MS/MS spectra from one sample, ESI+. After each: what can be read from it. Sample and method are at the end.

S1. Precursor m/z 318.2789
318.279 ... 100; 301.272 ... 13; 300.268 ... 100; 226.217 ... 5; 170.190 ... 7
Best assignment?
C21H35NO, [M+H]+: Preussin or an isomer (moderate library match). C1(Cc2ccccc2)C(O)CC(CCCCCCCCC)N1C. RT 270 s.
Assigned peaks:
170.190: C11H24N+ loss of C10H12O
226.217: C14H28NO+ loss of C7H8
300.268: C21H34N+ loss of H2O
318.279: C21H36NO+ precursor

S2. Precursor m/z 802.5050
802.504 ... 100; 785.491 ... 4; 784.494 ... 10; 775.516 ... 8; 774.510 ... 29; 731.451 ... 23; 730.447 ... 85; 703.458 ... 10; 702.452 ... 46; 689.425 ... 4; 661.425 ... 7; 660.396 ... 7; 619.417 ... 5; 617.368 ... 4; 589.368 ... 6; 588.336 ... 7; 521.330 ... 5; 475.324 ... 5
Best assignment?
C39H69N7O9, [M+Na]+: Comptonellin E or an isomer (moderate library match). CC1C(=O)NC(C(O)C(C)C)C(=O)NC(C(C)CC)C(=O)N(C)C(C)C(=O)N(C)C(CC(C)C(C)O)C(=O)NC(CC(C)C=C)C(=O)N(C)C(C)C(=O)N1C. RT 272 s.
Assigned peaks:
661.425: C32H58N6NaO7+ loss of C7H11NO2
730.447: C35H61N7NaO8+ loss of C4H8O
774.510: C38H69N7NaO8+ loss of CO
784.494: C39H67N7NaO8+ loss of H2O
802.504: C39H69N7NaO9+ precursor

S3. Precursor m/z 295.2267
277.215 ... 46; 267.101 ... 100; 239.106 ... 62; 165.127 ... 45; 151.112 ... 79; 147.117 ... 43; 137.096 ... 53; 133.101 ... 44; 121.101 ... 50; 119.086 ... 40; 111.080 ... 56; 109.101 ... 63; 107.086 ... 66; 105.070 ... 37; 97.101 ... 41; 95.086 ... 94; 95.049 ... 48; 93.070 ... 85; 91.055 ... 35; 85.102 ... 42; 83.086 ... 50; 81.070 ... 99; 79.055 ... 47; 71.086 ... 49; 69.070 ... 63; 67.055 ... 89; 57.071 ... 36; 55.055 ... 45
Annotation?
Formula C18H30O3 ([M+H]+), rings plus double bonds: 4. No structure assigned. RT 280 s.
Assigned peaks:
55.055: C4H7+
57.071: C4H9+
67.055: C5H7+
69.070: C5H9+
71.086: C5H11+
79.055: C6H7+
81.070: C6H9+
83.086: C6H11+
85.102: C6H13+
91.055: C7H7+
93.070: C7H9+
95.049: C6H7O+
95.086: C7H11+
97.101: C7H13+ loss of C11H18O3
105.070: C8H9+ loss of C10H22O3
107.086: C8H11+ loss of C10H20O3
109.101: C8H13+ loss of C10H18O3
111.080: C7H11O+ loss of C11H20O2
119.086: C9H11+ loss of C9H20O3
121.101: C9H13+ loss of C9H18O3
133.101: C10H13+ loss of C8H18O3
137.096: C9H13O+ loss of C9H18O2
147.117: C11H15+ loss of C7H16O3
151.112: C10H15O+ loss of C8H16O2
165.127: C11H17O+ loss of C7H14O2
277.215: C18H29O2+ loss of H2O

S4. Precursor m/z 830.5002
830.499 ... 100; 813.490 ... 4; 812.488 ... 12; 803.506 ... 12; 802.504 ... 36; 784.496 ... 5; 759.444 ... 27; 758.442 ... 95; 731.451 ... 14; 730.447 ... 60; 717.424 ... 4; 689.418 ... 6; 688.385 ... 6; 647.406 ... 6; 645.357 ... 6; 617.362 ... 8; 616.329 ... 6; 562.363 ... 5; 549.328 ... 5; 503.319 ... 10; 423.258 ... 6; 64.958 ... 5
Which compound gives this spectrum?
Tentative: Comptonellin G (C40H69N7O10, [M+Na]+), C=CC(C)CC1NC(=O)C(CC(C)C(C)OC=O)N(C)C(=O)C(C)N(C)C(=O)C(C(C)CC)NC(=O)C(C(O)C(C)C)NC(=O)C(C)N(C)C(=O)C(C)N(C)C1=O, or a close isomer. RT 304 s.
Assigned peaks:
645.357: C30H50N6NaO8+ loss of C10H19NO2
758.442: C36H61N7NaO9+ loss of C4H8O
784.496: C39H67N7NaO8+ loss of CH2O2
802.504: C39H69N7NaO9+ loss of CO
812.488: C40H67N7NaO9+ loss of H2O
830.499: C40H69N7NaO10+ precursor

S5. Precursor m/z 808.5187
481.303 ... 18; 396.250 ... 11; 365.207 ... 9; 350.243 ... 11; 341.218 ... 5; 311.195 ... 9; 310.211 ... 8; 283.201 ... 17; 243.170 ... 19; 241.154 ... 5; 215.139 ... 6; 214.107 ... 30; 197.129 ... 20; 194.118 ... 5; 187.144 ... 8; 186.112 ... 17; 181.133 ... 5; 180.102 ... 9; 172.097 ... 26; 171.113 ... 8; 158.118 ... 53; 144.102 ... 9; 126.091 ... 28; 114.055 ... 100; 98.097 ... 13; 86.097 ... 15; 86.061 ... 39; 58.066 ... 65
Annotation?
[M+H]+ of C40H69N7O10. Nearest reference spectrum Comptonellin G, C=CC(C)CC1NC(=O)C(CC(C)C(C)OC=O)N(C)C(=O)C(C)N(C)C(=O)C(C(C)CC)NC(=O)C(C(O)C(C)C)NC(=O)C(C)N(C)C(=O)C(C)N(C)C1=O; the fit is partial, so an isomer is as likely. RT 304 s.
Assigned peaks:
98.097: C6H12N+
114.055: C5H8NO2+
126.091: C7H12NO+
144.102: C7H14NO2+
158.118: C8H16NO2+
171.113: C8H15N2O2+
172.097: C8H14NO3+
180.102: C10H14NO2+
181.133: C10H17N2O+
186.112: C9H16NO3+
187.144: C9H19N2O2+
194.118: C11H16NO2+
197.129: C10H17N2O2+
214.107: C10H16NO4+
215.139: C10H19N2O3+
243.170: C12H23N2O3+
283.201: C15H27N2O3+
350.243: C19H32N3O3+

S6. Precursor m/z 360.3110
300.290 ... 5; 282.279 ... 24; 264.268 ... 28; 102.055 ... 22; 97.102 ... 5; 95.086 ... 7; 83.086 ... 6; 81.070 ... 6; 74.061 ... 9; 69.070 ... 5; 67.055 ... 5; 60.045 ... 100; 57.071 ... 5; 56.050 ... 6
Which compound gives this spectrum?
[M+H]+ of Cer 20:0;O3, C20H41NO4; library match, given at the level the spectrum supports. RT 324 s.
Assigned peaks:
56.050: C3H6N+
57.071: C4H9+
60.045: C2H6NO+
67.055: C5H7+
69.070: C5H9+
74.061: C3H8NO+
81.070: C6H9+
83.086: C6H11+
95.086: C7H11+
97.102: C7H13+
102.055: C4H8NO2+
264.268: C18H34N+ loss of C2H8O4
282.279: C18H36NO+ loss of C2H6O3
300.290: C18H38NO2+ loss of C2H4O2

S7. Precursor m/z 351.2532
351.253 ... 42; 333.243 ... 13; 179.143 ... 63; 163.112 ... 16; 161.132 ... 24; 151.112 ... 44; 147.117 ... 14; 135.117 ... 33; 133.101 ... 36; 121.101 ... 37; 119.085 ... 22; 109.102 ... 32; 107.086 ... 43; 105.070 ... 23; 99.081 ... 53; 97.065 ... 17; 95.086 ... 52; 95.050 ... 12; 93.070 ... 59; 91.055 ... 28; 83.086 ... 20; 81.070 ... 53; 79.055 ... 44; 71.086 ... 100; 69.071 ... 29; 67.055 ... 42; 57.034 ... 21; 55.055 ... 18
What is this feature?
[M+H]+ of C21H34O4. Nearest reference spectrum 10-Gingerol, CCCCCCCCCC(O)CC(=O)CCc1ccc(O)c(OC)c1; the fit is partial, so an isomer is as likely. The spectrum does not place double bonds or branches. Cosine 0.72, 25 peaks. RT 329 s.
Assigned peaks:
55.055: C4H7+
57.034: C3H5O+
67.055: C5H7+
69.071: C5H9+
71.086: C5H11+
79.055: C6H7+
81.070: C6H9+
83.086: C6H11+
91.055: C7H7+
93.070: C7H9+
95.086: C7H11+
97.065: C6H9O+
105.070: C8H9+
107.086: C8H11+
109.102: C8H13+
119.085: C9H11+
121.101: C9H13+
133.101: C10H13+
135.117: C10H15+
147.117: C11H15+
351.253: C21H35O4+ precursor

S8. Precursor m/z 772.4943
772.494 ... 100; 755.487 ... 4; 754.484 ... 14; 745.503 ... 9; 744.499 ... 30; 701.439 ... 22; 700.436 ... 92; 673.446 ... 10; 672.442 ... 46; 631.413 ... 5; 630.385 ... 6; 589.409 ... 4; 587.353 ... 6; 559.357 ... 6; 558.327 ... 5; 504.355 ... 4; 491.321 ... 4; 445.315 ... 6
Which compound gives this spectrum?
Tentative: Comptonellin A (C38H67N7O8, [M+Na]+), C=CC(C)CC1NC(=O)C(CC(C)C)N(C)C(=O)C(C)N(C)C(=O)C(C(C)CC)NC(=O)C(C(O)C(C)C)NC(=O)C(C)N(C)C(=O)C(C)N(C)C1=O, or a close isomer. RT 331 s.
Assigned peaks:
587.353: C28H48N6NaO6+ loss of C10H19NO2
700.436: C34H59N7NaO7+ loss of C4H8O
744.499: C37H67N7NaO7+ loss of CO
754.484: C38H65N7NaO7+ loss of H2O
772.494: C38H67N7NaO8+ precursor

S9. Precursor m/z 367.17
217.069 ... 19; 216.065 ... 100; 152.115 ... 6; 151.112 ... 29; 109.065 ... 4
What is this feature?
No annotation. RT 349 s.

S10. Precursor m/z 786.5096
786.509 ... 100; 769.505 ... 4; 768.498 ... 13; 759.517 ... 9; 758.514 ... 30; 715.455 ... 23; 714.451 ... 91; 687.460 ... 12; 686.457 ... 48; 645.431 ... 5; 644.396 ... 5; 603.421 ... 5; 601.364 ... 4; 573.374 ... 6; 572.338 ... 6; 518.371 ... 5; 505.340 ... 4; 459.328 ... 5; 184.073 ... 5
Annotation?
Level 3: C39H69N7O8 | [M+Na]+ | Comptonellin C or isomer | CCC(C)CC1C(=O)NC(CC(C)C=C)C(=O)N(C)C(C)C(=O)N(C)C(C)C(=O)NC(C(O)C(C)C)C(=O)NC(C(C)CC)C(=O)N(C)C(C)C(=O)N1C. RT 350 s.
Assigned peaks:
686.457: C34H61N7NaO6+ loss of C5H8O2
714.451: C35H61N7NaO7+ loss of C4H8O
758.514: C38H69N7NaO7+ loss of CO
768.498: C39H67N7NaO7+ loss of H2O
786.509: C39H69N7NaO8+ precursor

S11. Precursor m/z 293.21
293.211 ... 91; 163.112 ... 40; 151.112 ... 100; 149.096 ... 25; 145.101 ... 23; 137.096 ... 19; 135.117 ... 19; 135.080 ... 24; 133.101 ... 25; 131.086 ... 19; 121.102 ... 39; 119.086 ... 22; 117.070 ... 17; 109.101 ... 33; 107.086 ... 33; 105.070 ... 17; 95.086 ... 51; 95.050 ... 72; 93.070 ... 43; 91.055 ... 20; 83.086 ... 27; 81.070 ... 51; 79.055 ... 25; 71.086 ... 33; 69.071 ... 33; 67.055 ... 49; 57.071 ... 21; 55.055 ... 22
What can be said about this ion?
Precursor ion composition C18H29O3+; no structure assigned. RT 355 s.
Assigned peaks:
55.055: C4H7+
57.071: C4H9+
67.055: C5H7+
69.071: C5H9+
71.086: C5H11+
79.055: C6H7+
81.070: C6H9+
83.086: C6H11+
91.055: C7H7+
93.070: C7H9+
95.050: C6H7O+ loss of C12H22O2
95.086: C7H11+ loss of C11H18O3
105.070: C8H9+ loss of C10H20O3
107.086: C8H11+ loss of C10H18O3
109.101: C8H13+ loss of C10H16O3
117.070: C9H9+ loss of C9H20O3
119.086: C9H11+ loss of C9H18O3
121.102: C9H13+ loss of C9H16O3
131.086: C10H11+ loss of C8H18O3
133.101: C10H13+ loss of C8H16O3
135.080: C9H11O+ loss of C9H18O2
135.117: C10H15+ loss of C8H14O3
137.096: C9H13O+ loss of C9H16O2
145.101: C11H13+ loss of C7H16O3
149.096: C10H13O+ loss of C8H16O2
151.112: C10H15O+ loss of C8H14O2
163.112: C11H15O+ loss of C7H14O2
293.211: C18H29O3+ precursor

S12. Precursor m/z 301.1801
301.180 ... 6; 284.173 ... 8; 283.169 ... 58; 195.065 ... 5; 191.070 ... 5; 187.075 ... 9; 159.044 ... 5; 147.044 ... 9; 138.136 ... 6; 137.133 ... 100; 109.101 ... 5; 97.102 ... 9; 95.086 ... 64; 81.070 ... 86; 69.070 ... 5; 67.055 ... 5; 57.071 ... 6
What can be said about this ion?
Formula C19H24O3, ion [M+H]+. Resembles 4,7,7-trimethylbicyclo[2.2.1]heptan-2-yl (2E)-3-(4-hydroxyphenyl)prop-2-enoate (CC12CCC(C(OC(=O)C=Cc3ccc(O)cc3)C1)C2(C)C) but not peak for peak; possibly an isomer. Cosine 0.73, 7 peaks. RT 369 s.
Assigned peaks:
57.071: C4H9+
67.055: C5H7+
69.070: C5H9+
81.070: C6H9+
95.086: C7H11+
137.133: C10H17+ loss of C9H8O3
147.044: C9H7O2+ loss of C10H18O
301.180: C19H25O3+ precursor

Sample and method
Organism: Euphorbiaceae
Acquired on: Q-Exactive Plus
Preparation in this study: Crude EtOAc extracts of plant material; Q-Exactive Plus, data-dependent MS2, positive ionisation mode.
Method: Q-Exactive Plus, ddMS2, positive mode
Material: plant crude extract
Extract: ethyl acetate
Setting: New Caledonia
Project: New Caledonian Euphorbiaceae part1
Keywords: euphorbiaceae, new-caledonia
